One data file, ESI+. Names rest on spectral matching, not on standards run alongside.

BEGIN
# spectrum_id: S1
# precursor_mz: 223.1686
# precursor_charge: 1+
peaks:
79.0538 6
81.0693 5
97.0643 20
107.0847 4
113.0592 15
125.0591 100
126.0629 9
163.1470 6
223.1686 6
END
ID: Ion formula C14H23O2+; adduct and structure open. Estimated probability 1.00. Retention time: 11.2 min.

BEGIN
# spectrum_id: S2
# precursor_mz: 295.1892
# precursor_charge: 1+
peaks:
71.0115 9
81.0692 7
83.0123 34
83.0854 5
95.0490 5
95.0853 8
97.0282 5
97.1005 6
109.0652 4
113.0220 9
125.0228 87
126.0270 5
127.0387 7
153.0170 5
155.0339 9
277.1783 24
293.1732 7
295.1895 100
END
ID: C17H27O4+; most likely C17H26O4 as [M+H]+. No structure assigned. Estimated probability 0.94. Retention time: 11.2 min.

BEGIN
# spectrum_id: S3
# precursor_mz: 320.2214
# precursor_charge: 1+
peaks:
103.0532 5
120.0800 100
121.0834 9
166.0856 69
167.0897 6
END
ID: [M+H]+, C19H29NO3, CCCCCCCCCC(=O)NC(Cc1ccccc1)C(=O)O, Phe-C10:0 [level 2]. Retention time: 11.5 min.

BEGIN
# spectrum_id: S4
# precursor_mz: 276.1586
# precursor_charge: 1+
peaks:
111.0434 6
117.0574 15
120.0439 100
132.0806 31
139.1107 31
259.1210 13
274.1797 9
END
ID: Tentative composition C16H22NO3+. Estimated probability 0.51. Retention time: 11.5 min.

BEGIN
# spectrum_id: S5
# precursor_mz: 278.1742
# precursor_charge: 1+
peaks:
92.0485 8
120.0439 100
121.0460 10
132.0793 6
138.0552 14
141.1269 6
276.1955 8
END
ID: C16H24NO3+; most likely C16H23NO3 as [M+H]+. No structure assigned. Estimated probability 0.99. Retention time: 11.8 min.
Chance of each structure for C16H23NO3 [M+H]+: 2-(nonanoylamino)benzoic acid, CCCCCCCCC(=O)Nc1ccccc1C(=O)O (in silico) (13%) | something else (87%)

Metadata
Species: Burkholderia thailandensis
MS platform: impact II
Run details: material: bacterial culture extract
Tags: microbeMAAST, Burkholderia, Virbrio
